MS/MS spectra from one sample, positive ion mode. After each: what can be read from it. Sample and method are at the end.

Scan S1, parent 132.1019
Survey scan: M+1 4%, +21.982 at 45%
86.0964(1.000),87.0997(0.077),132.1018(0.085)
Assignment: C6H14NO2+; most likely C6H13NO2 as [M+H]+. No structure assigned. Estimated probability 0.99. It comes off at 1.7 min. Collision energy 35.
Candidates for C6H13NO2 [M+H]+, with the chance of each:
10% 2-(propylamino)propanoic acid, CCCNC(C)C(=O)O
9% Leucine, CC(C)CC(N)C(=O)O
81% not listed
Fragment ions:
132.1018 C6H14NO2+ (precursor)
86.0964 C5H12N+ (loss of CH2O2)

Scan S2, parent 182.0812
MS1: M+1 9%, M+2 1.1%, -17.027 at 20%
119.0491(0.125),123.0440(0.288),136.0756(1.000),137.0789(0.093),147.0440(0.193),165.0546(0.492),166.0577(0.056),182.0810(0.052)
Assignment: Putatively Tyrosine (C9H11NO3, [M+H]+): NC(Cc1ccc(O)cc1)C(=O)O. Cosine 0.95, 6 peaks. It comes off at 1.7 min. Collision energy 35.
Fragment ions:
182.0810 C9H12NO3+ (precursor)
165.0546 C9H9O3+ (loss of NH3)
147.0440 C9H7O2+ (loss of H2O + NH3)
136.0756 C8H10NO+ (loss of CH2O2)
123.0440 C7H7O2+ (loss of C2H5NO)
119.0491 C8H7O+ (loss of CH5NO2)

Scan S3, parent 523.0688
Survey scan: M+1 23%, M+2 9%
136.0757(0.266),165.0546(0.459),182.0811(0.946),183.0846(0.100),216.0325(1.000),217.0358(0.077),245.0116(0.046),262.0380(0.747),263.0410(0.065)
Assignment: The ion is C18H23N2O12S2+. Class: Carboxylic acids and derivatives. Estimated probability 0.99. It comes off at 1.7 min. Collision energy 35.
Fragment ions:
262.0380 C9H12NO6S+
245.0116 C9H9O6S+
216.0325 C8H10NO4S+
182.0811 C9H12NO3+
165.0546 C9H9O3+
136.0757 C8H10NO+

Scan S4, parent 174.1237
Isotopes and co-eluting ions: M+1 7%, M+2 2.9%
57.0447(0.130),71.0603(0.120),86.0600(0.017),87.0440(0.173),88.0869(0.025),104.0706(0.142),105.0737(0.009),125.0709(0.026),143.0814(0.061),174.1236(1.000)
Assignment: C7H16N3O2+; most likely C7H15N3O2 as [M+H]+. No structure assigned. Class: Carboxylic acids and derivatives. Estimated probability 0.99. It comes off at 1.7 min. Collision energy 35.
Candidates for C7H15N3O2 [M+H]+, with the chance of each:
21% CN=C(NC)NCCCC(=O)O (in silico)
79% not listed
Fragment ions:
174.1236 C7H16N3O2+ (precursor)
143.0814 C6H11N2O2+ (loss of CH5N)
125.0709 C6H9N2O+ (loss of CH7NO)
104.0706 C4H10NO2+ (loss of C3H6N2)
88.0869 C3H10N3+ (loss of C4H6O2)
87.0440 C4H7O2+ (loss of C3H9N3)
86.0600 C4H8NO+ (loss of C3H8N2O)
71.0603 C3H7N2+ (loss of C4H9NO2)
57.0447 C2H5N2+ (loss of C5H11NO2)

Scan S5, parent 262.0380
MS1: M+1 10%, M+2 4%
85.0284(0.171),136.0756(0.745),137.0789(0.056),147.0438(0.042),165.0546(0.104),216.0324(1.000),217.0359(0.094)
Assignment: The ion is C9H12NO6S+. Class: Carboxylic acids and derivatives. Estimated probability 1.00. It comes off at 1.7 min. Collision energy 35.
Fragment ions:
216.0324 C8H10NO4S+ (loss of CH2O2)
165.0546 C9H9O3+ (loss of H3NO3S)
136.0756 C8H10NO+ (loss of CH2O5S)
85.0284 C4H5O2+ (loss of C5H7NO4S)

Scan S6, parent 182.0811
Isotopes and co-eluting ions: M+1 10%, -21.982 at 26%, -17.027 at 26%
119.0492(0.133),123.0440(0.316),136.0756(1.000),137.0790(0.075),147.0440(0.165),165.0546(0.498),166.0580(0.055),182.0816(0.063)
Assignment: C9H11NO3, seen as [M+H]+. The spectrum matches Tyrosine, NC(Cc1ccc(O)cc1)C(=O)O (MSI level 2). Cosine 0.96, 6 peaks. May be an in-source fragment of S3. It comes off at 1.7 min. Collision energy 35.
Fragment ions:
182.0816 C9H12NO3+ (precursor)
165.0546 C9H9O3+ (loss of NH3)
147.0440 C9H7O2+ (loss of H2O + NH3)
136.0756 C8H10NO+ (loss of CH2O2)
123.0440 C7H7O2+ (loss of C2H5NO)
119.0492 C8H7O+ (loss of CH5NO2)

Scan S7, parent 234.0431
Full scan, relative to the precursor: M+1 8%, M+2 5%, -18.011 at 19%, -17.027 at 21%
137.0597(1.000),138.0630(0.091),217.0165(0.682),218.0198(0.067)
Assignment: The ion is C8H12NO5S+. Class: Organic sulfuric acids and derivatives. Estimated probability 1.00. It comes off at 1.7 min. Collision energy 35.
Fragment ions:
217.0165 C8H9O5S+ (loss of NH3)
137.0597 C8H9O2+ (loss of H3NO3S)

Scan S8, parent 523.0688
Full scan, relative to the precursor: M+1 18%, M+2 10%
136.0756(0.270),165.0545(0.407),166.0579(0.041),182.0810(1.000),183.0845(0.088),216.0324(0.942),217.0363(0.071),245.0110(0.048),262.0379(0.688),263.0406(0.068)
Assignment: The ion is C18H23N2O12S2+. Class: Carboxylic acids and derivatives. Estimated probability 0.99. It comes off at 1.7 min. Collision energy 35.
Fragment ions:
262.0379 C9H12NO6S+
245.0110 C9H9O6S+
216.0324 C8H10NO4S+
182.0810 C9H12NO3+
165.0545 C9H9O3+
136.0756 C8H10NO+

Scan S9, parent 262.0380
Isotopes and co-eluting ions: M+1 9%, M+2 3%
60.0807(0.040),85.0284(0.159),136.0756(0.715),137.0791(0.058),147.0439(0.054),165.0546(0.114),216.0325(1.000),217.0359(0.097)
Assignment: The ion is C9H12NO6S+. Class: Carboxylic acids and derivatives. Estimated probability 1.00. It comes off at 1.7 min. Collision energy 35.
Fragment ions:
216.0325 C8H10NO4S+ (loss of CH2O2)
165.0546 C9H9O3+ (loss of H3NO3S)
136.0756 C8H10NO+ (loss of CH2O5S)
85.0284 C4H5O2+ (loss of C5H7NO4S)

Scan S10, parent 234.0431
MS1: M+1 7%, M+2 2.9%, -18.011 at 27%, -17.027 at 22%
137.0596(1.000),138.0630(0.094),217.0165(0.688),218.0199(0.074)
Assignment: The ion is C8H12NO5S+. Class: Organic sulfuric acids and derivatives. Estimated probability 1.00. It comes off at 1.7 min. Collision energy 35.
Fragment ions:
217.0165 C8H9O5S+ (loss of NH3)
137.0596 C8H9O2+ (loss of H3NO3S)

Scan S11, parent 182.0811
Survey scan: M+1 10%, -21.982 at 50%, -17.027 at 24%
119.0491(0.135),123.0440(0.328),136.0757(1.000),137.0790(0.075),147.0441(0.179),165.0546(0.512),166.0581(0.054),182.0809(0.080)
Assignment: Tyrosine, C9H11NO3, [M+H]+, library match (level 2). SMILES NC(Cc1ccc(O)cc1)C(=O)O. Class: Organic acids and derivatives / Carboxylic acids and derivatives. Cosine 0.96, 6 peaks. Co-elutes with S8, which gives this ion as a fragment: possibly formed in the source. It comes off at 1.7 min. Collision energy 35.
Fragment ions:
182.0809 C9H12NO3+ (precursor)
165.0546 C9H9O3+ (loss of NH3)
147.0441 C9H7O2+ (loss of H2O + NH3)
136.0757 C8H10NO+ (loss of CH2O2)
123.0440 C7H7O2+ (loss of C2H5NO)
119.0491 C8H7O+ (loss of CH5NO2)

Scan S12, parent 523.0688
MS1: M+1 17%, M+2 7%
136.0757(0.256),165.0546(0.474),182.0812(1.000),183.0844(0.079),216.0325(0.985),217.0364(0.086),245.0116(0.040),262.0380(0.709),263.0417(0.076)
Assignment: The ion is C18H23N2O12S2+. Class: Carboxylic acids and derivatives. Estimated probability 0.99. It comes off at 1.7 min. Collision energy 35.
Fragment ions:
262.0380 C9H12NO6S+
245.0116 C9H9O6S+
216.0325 C8H10NO4S+
182.0812 C9H12NO3+
165.0546 C9H9O3+
136.0757 C8H10NO+

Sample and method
Instrument: Thermo Orbitrap Exploris 480
Run type: pooled QC
Sample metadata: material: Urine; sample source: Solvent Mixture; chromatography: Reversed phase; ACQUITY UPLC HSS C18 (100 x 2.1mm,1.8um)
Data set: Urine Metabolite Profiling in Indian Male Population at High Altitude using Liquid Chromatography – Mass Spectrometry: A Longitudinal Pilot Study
